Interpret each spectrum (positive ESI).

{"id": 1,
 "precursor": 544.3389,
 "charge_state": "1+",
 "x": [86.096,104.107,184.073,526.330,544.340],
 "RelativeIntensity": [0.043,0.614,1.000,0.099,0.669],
 "assignment": ["C5H12N+","C5H14NO+","C5H15NO4P+","C28H49NO6P+ (H2O lost)","precursor"]}
Assignment: lysophosphatidylcholine; LPC 20:4; C28H50NO7P; [M+H]+. Observed at 535 s.

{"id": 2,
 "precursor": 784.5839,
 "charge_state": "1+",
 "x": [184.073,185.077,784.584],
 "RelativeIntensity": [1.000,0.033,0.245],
 "assignment": ["C5H15NO4P+","","precursor"]}
Assignment: Ion C44H83NO8P+, likely [M+H]+ of C44H82NO8P; structure open. (p = 0.94). Observed at 536 s.

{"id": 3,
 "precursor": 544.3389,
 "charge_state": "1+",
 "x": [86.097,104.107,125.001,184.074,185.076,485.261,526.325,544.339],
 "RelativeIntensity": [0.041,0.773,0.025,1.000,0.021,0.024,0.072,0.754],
 "assignment": ["C5H12N+","C5H14NO+","","C5H15NO4P+","","","","precursor"]}
Assignment: lysophosphatidylcholine; LPC 20:4; C28H50NO7P; [M+H]+. Observed at 537 s.

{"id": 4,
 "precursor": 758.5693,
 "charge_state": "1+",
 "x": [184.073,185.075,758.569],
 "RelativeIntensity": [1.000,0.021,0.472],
 "assignment": ["C5H15NO4P+","","precursor"]}
Assignment: Ion C42H81NO8P+, likely [M+H]+ of C42H80NO8P; structure open. Likely class: Glycerophospholipids. (p = 0.94). Observed at 541 s.

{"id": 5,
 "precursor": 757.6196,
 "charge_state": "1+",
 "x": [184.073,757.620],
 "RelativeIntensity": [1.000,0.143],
 "assignment": ["C5H15NO4P+","precursor"]}
Assignment: Lipid SM 38:2;O2 (C43H85N2O6P, [M+H]+); chains and positions are not fixed. (p = 0.93). Observed at 545 s.

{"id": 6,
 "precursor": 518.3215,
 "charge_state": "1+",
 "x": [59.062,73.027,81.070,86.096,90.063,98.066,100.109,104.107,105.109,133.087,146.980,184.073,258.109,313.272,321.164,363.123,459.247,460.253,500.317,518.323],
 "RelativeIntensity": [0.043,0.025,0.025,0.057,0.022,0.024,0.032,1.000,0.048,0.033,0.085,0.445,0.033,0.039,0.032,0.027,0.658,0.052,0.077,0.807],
 "assignment": ["","","","C5H12N+","","","","C5H14NO+","","","","","","C19H37O3+","","","C21H41NaO7P+ (C3H9N lost)","","","precursor"]}
Assignment: [M+Na]+ of C24H50NO7P. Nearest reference: LPC 16:0; the fit is partial. Branching and the place of the chain on the backbone are not determined. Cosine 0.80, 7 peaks. Observed at 546 s.

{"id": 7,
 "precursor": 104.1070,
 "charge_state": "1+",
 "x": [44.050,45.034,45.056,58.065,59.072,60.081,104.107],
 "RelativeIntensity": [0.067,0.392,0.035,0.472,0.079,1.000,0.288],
 "assignment": ["C2H6N+ (C3H8O lost)","C2H5O+ (C3H9N lost)","","C3H8N+ dimethyliminium","","C3H10N+ protonated trimethylamine","precursor"]}
Assignment: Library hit: Choline; C5H14NO; [M]+; C[N+](C)(C)CCO. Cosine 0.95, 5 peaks. Observed at 555 s.

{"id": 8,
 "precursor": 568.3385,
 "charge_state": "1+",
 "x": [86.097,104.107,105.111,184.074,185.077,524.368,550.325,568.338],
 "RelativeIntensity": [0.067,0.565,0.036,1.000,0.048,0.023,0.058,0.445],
 "assignment": ["C5H12N+","C5H14NO+","","C5H15NO4P+","","","","precursor"]}
Assignment: Fragments are those of a lysophosphatidylcholine. Mass fits LPC 22:6, C30H50NO7P, as [M+H]+. Observed at 556 s.

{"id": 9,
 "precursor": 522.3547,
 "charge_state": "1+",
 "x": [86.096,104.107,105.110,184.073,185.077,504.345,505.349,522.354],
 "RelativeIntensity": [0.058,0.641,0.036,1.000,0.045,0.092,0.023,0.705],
 "assignment": ["C5H12N+","C5H14NO+","","C5H15NO4P+","","C26H51NO6P+ (H2O lost)","","precursor"]}
Assignment: lysophosphatidylcholine; LPC 18:1; C26H52NO7P; [M+H]+. Observed at 557 s.

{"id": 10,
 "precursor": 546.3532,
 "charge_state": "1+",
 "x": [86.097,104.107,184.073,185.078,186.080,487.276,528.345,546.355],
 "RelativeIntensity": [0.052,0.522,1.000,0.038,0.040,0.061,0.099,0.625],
 "assignment": ["","C5H14NO+","C5H15NO4P+","","","","C28H51NO6P+ (H2O lost)","precursor"]}
Assignment: LPC 20:3, C28H52NO7P, [M+H]+; lysophosphatidylcholine by its class-specific fragments. Observed at 559 s.

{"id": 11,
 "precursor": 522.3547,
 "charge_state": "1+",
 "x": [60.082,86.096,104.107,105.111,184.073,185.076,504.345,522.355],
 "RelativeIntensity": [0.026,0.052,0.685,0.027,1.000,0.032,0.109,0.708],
 "assignment": ["","C5H12N+","C5H14NO+","","C5H15NO4P+","","C26H51NO6P+ (H2O lost)","precursor"]}
Assignment: lysophosphatidylcholine; LPC 18:1; C26H52NO7P; [M+H]+. Observed at 560 s.

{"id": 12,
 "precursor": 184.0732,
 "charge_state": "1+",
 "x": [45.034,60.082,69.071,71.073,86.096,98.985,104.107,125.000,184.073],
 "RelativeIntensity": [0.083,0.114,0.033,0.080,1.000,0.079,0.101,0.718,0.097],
 "assignment": ["C2H5O+","","","","C5H12N+ (H3PO4 lost)","H4O4P+ (C5H11N lost)","C5H14NO+ (HPO3 lost)","C2H6O4P+ (C3H9N lost)","precursor"]}
Assignment: Composition C5H15NO4P+; not identified further. Possibly formed in the source. (p = 1.00). Observed at 563 s.

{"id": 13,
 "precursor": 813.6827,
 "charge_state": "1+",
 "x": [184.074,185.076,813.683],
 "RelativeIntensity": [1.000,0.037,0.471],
 "assignment": ["C5H15NO4P+","","precursor"]}
Assignment: Ion C47H94N2O6P+, likely [M+H]+ of C47H93N2O6P; structure open. (p = 0.97). Observed at 564 s.

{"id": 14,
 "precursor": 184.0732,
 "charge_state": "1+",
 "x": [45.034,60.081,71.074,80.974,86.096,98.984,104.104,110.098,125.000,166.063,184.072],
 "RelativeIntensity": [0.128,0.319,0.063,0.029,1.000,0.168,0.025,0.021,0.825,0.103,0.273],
 "assignment": ["C2H5O+","C3H10N+","","","C5H12N+ (H3PO4 lost)","H4O4P+ (C5H11N lost)","","","C2H6O4P+ (C3H9N lost)","C5H13NO3P+ (H2O lost)","precursor"]}
Assignment: Composition C5H15NO4P+; not identified further. Possibly formed in the source. (p = 1.00). Observed at 565 s.

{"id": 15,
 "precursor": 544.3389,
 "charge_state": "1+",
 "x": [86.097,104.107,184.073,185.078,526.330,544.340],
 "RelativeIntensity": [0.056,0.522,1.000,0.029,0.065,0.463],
 "assignment": ["C5H12N+","C5H14NO+","C5H15NO4P+","","C28H49NO6P+ (H2O lost)","precursor"]}
Assignment: Lipid: LPC 20:4 (C28H50NO7P, [M+H]+). Observed at 569 s.

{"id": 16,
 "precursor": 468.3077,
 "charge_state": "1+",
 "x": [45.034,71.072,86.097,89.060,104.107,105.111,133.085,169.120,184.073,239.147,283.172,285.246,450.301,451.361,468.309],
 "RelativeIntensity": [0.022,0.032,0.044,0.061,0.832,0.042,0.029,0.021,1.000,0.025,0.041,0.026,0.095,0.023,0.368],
 "assignment": ["","","C5H12N+","C4H9O2+","C5H14NO+","","","","C5H15NO4P+","","","","","","precursor"]}
Assignment: LPC 14:0, C22H46NO7P, [M+H]+; lysophosphatidylcholine by its class-specific fragments. Observed at 569 s.

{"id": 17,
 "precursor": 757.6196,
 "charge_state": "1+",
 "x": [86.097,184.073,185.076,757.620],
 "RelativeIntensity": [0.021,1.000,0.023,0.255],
 "assignment": ["","C5H15NO4P+","","precursor"]}
Assignment: Lipid SM 38:2;O2 (C43H85N2O6P, [M+H]+); chains and positions are not fixed. (p = 0.93). Observed at 579 s.

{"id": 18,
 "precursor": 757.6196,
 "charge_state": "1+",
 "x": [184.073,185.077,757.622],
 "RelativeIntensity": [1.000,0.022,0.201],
 "assignment": ["C5H15NO4P+","","precursor"]}
Assignment: Lipid SM 38:2;O2 (C43H85N2O6P, [M+H]+); chains and positions are not fixed. (p = 0.93). Observed at 582 s.

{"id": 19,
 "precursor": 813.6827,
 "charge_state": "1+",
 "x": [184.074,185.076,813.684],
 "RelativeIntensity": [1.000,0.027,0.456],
 "assignment": ["C5H15NO4P+","","precursor"]}
Assignment: Ion C47H94N2O6P+, likely [M+H]+ of C47H93N2O6P; structure open. (p = 0.97). Observed at 595 s.

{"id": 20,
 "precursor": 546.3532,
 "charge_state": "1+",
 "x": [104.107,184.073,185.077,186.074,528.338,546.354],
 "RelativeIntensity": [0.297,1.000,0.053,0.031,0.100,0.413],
 "assignment": ["C5H14NO+","C5H15NO4P+","","","","precursor"]}
Assignment: lysophosphatidylcholine; LPC 20:3; C28H52NO7P; [M+H]+. Observed at 598 s.

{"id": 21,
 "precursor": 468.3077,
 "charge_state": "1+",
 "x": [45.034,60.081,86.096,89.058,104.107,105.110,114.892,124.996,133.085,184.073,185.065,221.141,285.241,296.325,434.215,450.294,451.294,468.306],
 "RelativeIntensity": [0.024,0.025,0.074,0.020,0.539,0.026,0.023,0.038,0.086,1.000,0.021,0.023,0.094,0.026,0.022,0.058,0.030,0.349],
 "assignment": ["","","C5H12N+","","C5H14NO+","","","","C6H13O3+","C5H15NO4P+","","","C17H33O3+","","","","","precursor"]}
Assignment: Fragments are those of a lysophosphatidylcholine. Mass fits LPC 14:0, C22H46NO7P, as [M+H]+. Observed at 606 s.

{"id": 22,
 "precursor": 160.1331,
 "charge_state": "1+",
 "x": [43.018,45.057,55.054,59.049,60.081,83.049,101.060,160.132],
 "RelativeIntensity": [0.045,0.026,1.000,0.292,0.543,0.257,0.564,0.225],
 "assignment": ["C2H3O+","","C4H7+","C3H7O+","C3H10N+","C5H7O+ (C3H11NO lost)","C5H9O2+ (C3H9N lost)","precursor"]}
Assignment: Composition C8H18NO2+; not identified further. (p = 1.00). Observed at 648 s.

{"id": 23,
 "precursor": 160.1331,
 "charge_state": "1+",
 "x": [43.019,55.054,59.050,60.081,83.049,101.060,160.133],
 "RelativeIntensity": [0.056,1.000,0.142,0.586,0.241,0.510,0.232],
 "assignment": ["","C4H7+","C3H7O+","C3H10N+","C5H7O+ (C3H11NO lost)","C5H9O2+ (C3H9N lost)","precursor"]}
Assignment: Composition C8H18NO2+; not identified further. (p = 1.00). Observed at 681 s.

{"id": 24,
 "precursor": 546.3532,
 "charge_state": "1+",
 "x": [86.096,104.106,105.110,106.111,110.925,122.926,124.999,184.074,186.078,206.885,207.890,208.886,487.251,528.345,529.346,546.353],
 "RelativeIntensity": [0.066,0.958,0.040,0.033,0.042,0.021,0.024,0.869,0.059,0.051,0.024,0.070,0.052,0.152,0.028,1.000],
 "assignment": ["C5H12N+","C5H14NO+","","","","","","C5H15NO4P+","","","","","","C28H51NO6P+ (H2O lost)","","precursor"]}
Assignment: Level 3: LPC 20:3 | C28H52NO7P | [M+H]+. Observed at 691 s.

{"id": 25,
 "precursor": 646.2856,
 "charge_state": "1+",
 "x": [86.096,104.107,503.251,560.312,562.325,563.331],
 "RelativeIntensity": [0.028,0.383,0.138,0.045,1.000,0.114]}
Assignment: Unknown. Observed at 714 s.

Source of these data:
Species: Homo sapiens
Mass spectrometer: 6545 Q-TOF LC/MS
Run details: dose: 10 uL injection
Data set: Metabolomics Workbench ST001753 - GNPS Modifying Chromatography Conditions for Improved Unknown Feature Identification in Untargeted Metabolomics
